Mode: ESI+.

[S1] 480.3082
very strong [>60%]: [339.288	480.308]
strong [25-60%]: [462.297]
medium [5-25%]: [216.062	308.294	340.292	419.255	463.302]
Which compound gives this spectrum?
[M+H]+ of LPE 18:1, C23H46NO7P (rule-based lipid annotation). RT 6.0 min.
Fragment ions: 216.062 = C5H15NO6P+; 308.294 = C20H38NO+; 339.288 = C21H39O3+; 419.255 = C21H40O6P+; 462.297 = C23H45NO6P+; 480.308 = C23H47NO7P+ (precursor)

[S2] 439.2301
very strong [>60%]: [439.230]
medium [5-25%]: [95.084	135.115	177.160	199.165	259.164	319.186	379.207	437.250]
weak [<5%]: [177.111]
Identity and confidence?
C21H36NaO8+; most likely C21H36O8 as [M+Na]+. No structure assigned. RT 5.7 min.
Fragment ions: 135.115 = C10H15+; 177.111 = C8H17O4+; 259.164 = C15H24NaO2+; 379.207 = C19H32NaO6+; 439.230 = C21H36NaO8+ (precursor)

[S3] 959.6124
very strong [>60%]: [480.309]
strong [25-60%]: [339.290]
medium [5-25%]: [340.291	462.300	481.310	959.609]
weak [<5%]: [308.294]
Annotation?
Ion formula C46H93N2O14P2+; adduct and structure open. RT 6.0 min.
Fragment ions: 308.294 = C20H38NO+; 959.609 = C46H93N2O14P2+ (precursor)

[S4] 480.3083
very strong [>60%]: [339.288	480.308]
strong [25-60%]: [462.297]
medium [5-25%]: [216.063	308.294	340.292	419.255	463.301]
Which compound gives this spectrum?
lysophosphatidylethanolamine; LPE 18:1; C23H46NO7P; [M+H]+. RT 6.0 min.
Fragment ions: 308.294 = C20H38NO+; 339.288 = C21H39O3+; 419.255 = C21H40O6P+; 462.297 = C23H45NO6P+; 480.308 = C23H47NO7P+ (precursor)

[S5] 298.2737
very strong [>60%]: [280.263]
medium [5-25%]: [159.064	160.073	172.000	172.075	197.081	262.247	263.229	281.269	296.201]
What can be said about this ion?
Ion formula C18H36NO2+; adduct and structure open. RT 5.4 min.
Fragment ions: 280.263 = C18H34NO+

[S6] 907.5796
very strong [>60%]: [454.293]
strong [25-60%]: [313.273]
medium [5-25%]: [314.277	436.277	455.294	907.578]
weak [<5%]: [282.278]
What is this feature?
Ion formula C42H89N2O14P2+; adduct and structure open. Class: Glycerophospholipids. RT 5.8 min.
Fragment ions: 282.278 = C18H36NO+; 436.277 = C21H43NO6P+; 907.578 = C42H89N2O14P2+ (precursor)

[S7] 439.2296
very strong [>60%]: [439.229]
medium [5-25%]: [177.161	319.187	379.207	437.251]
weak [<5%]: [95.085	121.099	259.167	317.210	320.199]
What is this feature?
C21H36NaO8+; most likely C21H36O8 as [M+Na]+. No structure assigned. Class: Carboxylic acids and derivatives. RT 5.7 min.
Fragment ions: 95.085 = C7H11+; 121.099 = C9H13+; 259.167 = C15H24NaO2+; 317.210 = C20H29O3+; 379.207 = C19H32NaO6+; 439.229 = C21H36NaO8+ (precursor)

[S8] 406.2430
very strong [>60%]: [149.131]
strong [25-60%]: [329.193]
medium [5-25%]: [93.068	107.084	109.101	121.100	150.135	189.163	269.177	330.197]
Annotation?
C19H36NO8+; most likely C19H32O8 as [M+NH4]+. No structure assigned. Class: Carboxylic acids and derivatives. RT 5.3 min.
Fragment ions: 107.084 = C8H11+; 109.101 = C8H13+; 121.100 = C9H13+; 149.131 = C11H17+; 189.163 = C14H21+; 329.193 = C17H29O6+

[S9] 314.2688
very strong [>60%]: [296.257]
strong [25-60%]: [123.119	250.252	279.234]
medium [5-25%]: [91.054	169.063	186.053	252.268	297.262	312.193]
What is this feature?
Ion formula C18H36NO3+; adduct and structure open. RT 5.6 min.
Fragment ions: 91.054 = C7H7+; 250.252 = C17H32N+; 252.268 = C17H34N+; 296.257 = C18H34NO2+

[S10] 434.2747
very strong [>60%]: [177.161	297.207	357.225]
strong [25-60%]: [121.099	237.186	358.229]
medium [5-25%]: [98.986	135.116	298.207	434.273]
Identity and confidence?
Ion formula C21H40NO8+; adduct and structure open. RT 5.8 min.
Fragment ions: 135.116 = C10H15+; 177.161 = C13H21+; 357.225 = C19H33O6+; 434.273 = C21H40NO8+ (precursor)

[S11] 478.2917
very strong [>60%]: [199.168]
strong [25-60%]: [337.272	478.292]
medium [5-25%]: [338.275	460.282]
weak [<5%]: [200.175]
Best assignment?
LPE 18:2, C23H44NO7P, [M+H]+; lysophosphatidylethanolamine by its class-specific fragments. RT 5.6 min.
Fragment ions: 199.168 = C12H23O2+; 337.272 = C21H37O3+; 460.282 = C23H43NO6P+; 478.292 = C23H45NO7P+ (precursor)

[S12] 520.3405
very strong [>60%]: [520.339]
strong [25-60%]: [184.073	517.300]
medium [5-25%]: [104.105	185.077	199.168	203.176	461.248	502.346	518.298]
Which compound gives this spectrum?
LPC 18:2, C26H50NO7P, [M+H]+; lysophosphatidylcholine by its class-specific fragments. RT 5.7 min.
Fragment ions: 104.105 = C5H14NO+; 184.073 = C5H15NO4P+; 199.168 = C12H23O2+; 520.339 = C26H51NO7P+ (precursor)

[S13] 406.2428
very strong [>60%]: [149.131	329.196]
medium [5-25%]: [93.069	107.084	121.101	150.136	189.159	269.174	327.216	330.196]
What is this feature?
C19H36NO8+; most likely C19H32O8 as [M+NH4]+. No structure assigned. RT 5.3 min.
Fragment ions: 93.069 = C7H9+; 107.084 = C8H11+; 121.101 = C9H13+; 149.131 = C11H17+; 269.174 = C15H25O4+; 327.216 = C18H31O5+; 329.196 = C17H29O6+

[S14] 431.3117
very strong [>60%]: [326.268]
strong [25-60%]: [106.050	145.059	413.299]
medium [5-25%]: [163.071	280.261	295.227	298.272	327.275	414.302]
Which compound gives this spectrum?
C22H43N2O6+; most likely C22H42N2O6 as [M+H]+. No structure assigned. RT 5.9 min.
Fragment ions: 106.050 = C3H8NO3+; 145.059 = C5H9N2O3+; 163.071 = C5H11N2O4+; 280.261 = C18H34NO+; 298.272 = C18H36NO2+; 326.268 = C19H36NO3+; 413.299 = C22H41N2O5+
Possible structures for C22H42N2O6 [M+H]+ (probability): N-3-hydroxy-13-methyl-hexadecanoyl glycyl-serine, CC(C)CCCCCCCCCCCC(O)CC(=O)NCC(=O)NC(CO)C(=O)O 0.46; CCCCCCCCCCCCCCC(O)CC(=O)NCC(=O)NC(CO)C(=O)O (in silico) 0.04; something else 0.50

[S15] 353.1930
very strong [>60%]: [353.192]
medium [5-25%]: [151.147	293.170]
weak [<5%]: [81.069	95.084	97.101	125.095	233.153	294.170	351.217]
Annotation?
C17H30NaO6+; most likely C17H30O6 as [M+Na]+. No structure assigned. RT 5.6 min.
Fragment ions: 81.069 = C6H9+; 97.101 = C7H13+; 125.095 = C8H13O+; 151.147 = C11H19+; 233.153 = C15H21O2+; 293.170 = C15H26NaO4+; 353.192 = C17H30NaO6+ (precursor)
Possible structures for C17H30O6 [M+Na]+ (probability): (3,7-diacetyloxy-2,8-dimethylnonan-5-yl) acetate, CC(=O)OC(CC(OC(C)=O)C(C)C)CC(OC(C)=O)C(C)C 0.11; 2,2-bis(acetyloxymethyl)nonyl acetate, CCCCCCCC(COC(C)=O)(COC(C)=O)COC(C)=O 0.11; something else 0.78

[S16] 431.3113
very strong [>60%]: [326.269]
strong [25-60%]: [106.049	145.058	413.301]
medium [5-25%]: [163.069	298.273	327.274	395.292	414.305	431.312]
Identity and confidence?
C22H43N2O6+; most likely C22H42N2O6 as [M+H]+. No structure assigned. RT 5.9 min.
Fragment ions: 106.049 = C3H8NO3+; 163.069 = C5H11N2O4+; 298.273 = C18H36NO2+; 326.269 = C19H36NO3+; 413.301 = C22H41N2O5+; 431.312 = C22H43N2O6+ (precursor)
Possible structures for C22H42N2O6 [M+H]+ (probability): N-3-hydroxy-13-methyl-hexadecanoyl glycyl-serine, CC(C)CCCCCCCCCCCC(O)CC(=O)NCC(=O)NC(CO)C(=O)O 0.46; CCCCCCCCCCCCCCC(O)CC(=O)NCC(=O)NC(CO)C(=O)O (in silico) 0.04; something else 0.50

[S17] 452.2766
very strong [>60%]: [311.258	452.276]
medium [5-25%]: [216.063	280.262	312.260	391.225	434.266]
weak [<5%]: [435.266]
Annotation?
Level 3: LPE 16:1 | C21H42NO7P | [M+H]+. RT 5.5 min.
Fragment ions: 280.262 = C18H34NO+; 311.258 = C19H35O3+; 391.225 = C19H36O6P+; 434.266 = C21H41NO6P+; 452.276 = C21H43NO7P+ (precursor)

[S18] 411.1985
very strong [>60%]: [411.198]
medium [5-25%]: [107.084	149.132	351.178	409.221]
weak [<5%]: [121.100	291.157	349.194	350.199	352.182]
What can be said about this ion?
C19H32NaO8+; most likely C19H32O8 as [M+Na]+. No structure assigned. RT 5.3 min.
Fragment ions: 107.084 = C8H11+; 121.100 = C9H13+; 149.132 = C11H17+; 349.194 = C18H30NaO5+; 411.198 = C19H32NaO8+ (precursor)

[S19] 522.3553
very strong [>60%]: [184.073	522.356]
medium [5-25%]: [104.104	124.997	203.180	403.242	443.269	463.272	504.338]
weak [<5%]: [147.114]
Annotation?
Ion formula C26H53NO7P+; adduct and structure open. Class: Glycerophospholipids. RT 6.0 min.
Fragment ions: 184.073 = C5H15NO4P+; 504.338 = C26H51NO6P+; 522.356 = C26H53NO7P+ (precursor)

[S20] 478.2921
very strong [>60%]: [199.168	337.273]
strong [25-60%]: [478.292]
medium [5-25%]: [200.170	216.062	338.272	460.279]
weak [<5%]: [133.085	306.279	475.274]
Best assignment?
Lipid: LPE 18:2 (C23H44NO7P, [M+H]+). RT 5.7 min.
Fragment ions: 133.085 = C6H13O3+; 199.168 = C12H23O2+; 306.279 = C20H36NO+; 337.273 = C21H37O3+; 460.279 = C23H43NO6P+; 478.292 = C23H45NO7P+ (precursor)

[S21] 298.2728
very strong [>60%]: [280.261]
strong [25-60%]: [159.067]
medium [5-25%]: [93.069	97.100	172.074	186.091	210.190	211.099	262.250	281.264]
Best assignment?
Ion formula C18H36NO2+; adduct and structure open. RT 5.3 min.
Fragment ions: 93.069 = C7H9+; 97.100 = C7H13+; 262.250 = C18H32N+; 280.261 = C18H34NO+

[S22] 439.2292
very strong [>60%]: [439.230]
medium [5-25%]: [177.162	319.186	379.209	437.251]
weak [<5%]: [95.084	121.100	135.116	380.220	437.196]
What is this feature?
C21H36NaO8+; most likely C21H36O8 as [M+Na]+. No structure assigned. RT 5.7 min.
Fragment ions: 95.084 = C7H11+; 121.100 = C9H13+; 135.116 = C10H15+; 439.230 = C21H36NaO8+ (precursor)

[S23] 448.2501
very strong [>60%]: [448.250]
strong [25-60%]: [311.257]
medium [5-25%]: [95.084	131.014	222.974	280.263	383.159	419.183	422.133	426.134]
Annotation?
Not annotated. RT 5.5 min.

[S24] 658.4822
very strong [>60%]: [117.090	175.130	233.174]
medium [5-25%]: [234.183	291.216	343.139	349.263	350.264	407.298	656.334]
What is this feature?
Unknown. RT 5.3 min.

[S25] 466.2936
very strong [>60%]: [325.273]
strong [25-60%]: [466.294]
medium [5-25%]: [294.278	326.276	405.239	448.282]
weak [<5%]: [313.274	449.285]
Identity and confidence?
Lipid: LPE 17:1 (C22H44NO7P, [M+H]+). RT 5.8 min.
Fragment ions: 294.278 = C19H36NO+; 313.274 = C19H37O3+; 325.273 = C20H37O3+; 405.239 = C20H38O6P+; 448.282 = C22H43NO6P+; 466.294 = C22H45NO7P+ (precursor)

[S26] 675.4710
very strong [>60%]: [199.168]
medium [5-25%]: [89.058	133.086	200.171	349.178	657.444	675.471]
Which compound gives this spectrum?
No confident match or formula. RT 5.7 min.

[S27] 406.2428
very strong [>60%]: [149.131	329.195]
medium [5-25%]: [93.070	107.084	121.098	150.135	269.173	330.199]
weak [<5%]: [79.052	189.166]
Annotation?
C19H36NO8+; most likely C19H32O8 as [M+NH4]+. No structure assigned. RT 5.3 min.
Fragment ions: 93.070 = C7H9+; 107.084 = C8H11+; 149.131 = C11H17+; 269.173 = C15H25O4+; 329.195 = C17H29O6+

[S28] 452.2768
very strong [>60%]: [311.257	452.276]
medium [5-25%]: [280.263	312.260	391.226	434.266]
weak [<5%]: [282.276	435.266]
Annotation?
LPE 16:1, C21H42NO7P, [M+H]+; lysophosphatidylethanolamine by its class-specific fragments. RT 5.4 min.
Fragment ions: 280.263 = C18H34NO+; 282.276 = C18H36NO+; 311.257 = C19H35O3+; 434.266 = C21H41NO6P+; 452.276 = C21H43NO7P+ (precursor)

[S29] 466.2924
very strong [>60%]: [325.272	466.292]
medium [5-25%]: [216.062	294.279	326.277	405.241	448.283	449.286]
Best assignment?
[M+H]+ of LPE 17:1, C22H44NO7P (rule-based lipid annotation). RT 5.7 min.
Fragment ions: 216.062 = C5H15NO6P+; 294.279 = C19H36NO+; 325.272 = C20H37O3+; 466.292 = C22H45NO7P+ (precursor)

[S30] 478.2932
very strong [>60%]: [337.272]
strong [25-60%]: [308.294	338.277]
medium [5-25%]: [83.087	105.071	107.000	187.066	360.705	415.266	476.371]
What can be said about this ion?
LPE 18:2, C23H44NO7P, [M+H]+; lysophosphatidylethanolamine by its class-specific fragments. RT 5.5 min.
Fragment ions: 308.294 = C20H38NO+; 337.272 = C21H37O3+

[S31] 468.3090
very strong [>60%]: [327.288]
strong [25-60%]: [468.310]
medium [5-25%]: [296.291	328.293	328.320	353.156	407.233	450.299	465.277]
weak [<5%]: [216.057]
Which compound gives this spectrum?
LPE 17:0, C22H46NO7P, [M+H]+; lysophosphatidylethanolamine by its class-specific fragments. The spectrum gives chain length, not branching or attachment site. RT 6.0 min.
Fragment ions: 296.291 = C19H38NO+; 327.288 = C20H39O3+; 328.320 = C20H42NO2+; 468.310 = C22H47NO7P+ (precursor)

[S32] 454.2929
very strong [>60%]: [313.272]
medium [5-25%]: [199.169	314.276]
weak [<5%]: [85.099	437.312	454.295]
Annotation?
Lipid: LPE 16:0 (C21H44NO7P, [M+H]+). RT 5.7 min.
Fragment ions: 85.099 = C6H13+; 199.169 = C12H23O2+; 313.272 = C19H37O3+; 454.295 = C21H45NO7P+ (precursor)

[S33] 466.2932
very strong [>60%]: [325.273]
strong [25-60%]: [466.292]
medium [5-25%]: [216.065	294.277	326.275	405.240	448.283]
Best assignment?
Level 3: LPE 17:1 | C22H44NO7P | [M+H]+. RT 5.8 min.
Fragment ions: 294.277 = C19H36NO+; 325.273 = C20H37O3+; 405.240 = C20H38O6P+; 466.292 = C22H45NO7P+ (precursor)

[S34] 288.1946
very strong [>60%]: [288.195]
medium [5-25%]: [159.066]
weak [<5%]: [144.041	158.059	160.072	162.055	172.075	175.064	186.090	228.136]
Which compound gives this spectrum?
Ion formula C18H26NO2+; adduct and structure open. RT 5.4 min.
Fragment ions: 158.059 = C10H8NO+; 172.075 = C11H10NO+; 186.090 = C12H12NO+; 228.136 = C15H18NO+; 288.195 = C18H26NO2+ (precursor)

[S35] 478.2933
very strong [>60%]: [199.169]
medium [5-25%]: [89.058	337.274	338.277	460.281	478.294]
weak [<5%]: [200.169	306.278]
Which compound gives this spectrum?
Ion formula C23H45NO7P+; adduct and structure open. RT 5.7 min.
Fragment ions: 89.058 = C4H9O2+; 199.169 = C12H23O2+; 306.278 = C20H36NO+; 337.274 = C21H37O3+; 460.281 = C23H43NO6P+; 478.294 = C23H45NO7P+ (precursor)

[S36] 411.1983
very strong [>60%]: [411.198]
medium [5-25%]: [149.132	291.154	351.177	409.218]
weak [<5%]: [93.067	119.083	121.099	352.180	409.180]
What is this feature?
C19H32NaO8+; most likely C19H32O8 as [M+Na]+. No structure assigned. Class: Carboxylic acids and derivatives. RT 5.3 min.
Fragment ions: 149.132 = C11H17+; 291.154 = C15H24NaO4+; 411.198 = C19H32NaO8+ (precursor)

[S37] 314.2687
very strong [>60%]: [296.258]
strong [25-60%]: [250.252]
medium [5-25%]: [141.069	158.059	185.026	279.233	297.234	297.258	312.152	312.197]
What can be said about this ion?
Ion formula C18H36NO3+; adduct and structure open. RT 5.5 min.
Fragment ions: 250.252 = C17H32N+; 296.258 = C18H34NO2+

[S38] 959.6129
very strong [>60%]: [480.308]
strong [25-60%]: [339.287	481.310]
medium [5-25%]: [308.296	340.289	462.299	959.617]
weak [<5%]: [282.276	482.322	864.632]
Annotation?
Ion formula C46H93N2O14P2+; adduct and structure open. Class: Glycerophospholipids. RT 6.0 min.
Fragment ions: 282.276 = C18H36NO+

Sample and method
Sample origin: Homo sapiens
Instrument: maXis
Study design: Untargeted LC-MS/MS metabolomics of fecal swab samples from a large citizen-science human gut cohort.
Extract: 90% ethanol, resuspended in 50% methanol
Clinical group: unhealthy (not otherwise specified)
Material: feces
Project: AmericanGut3K dataset
Tags: Fecal
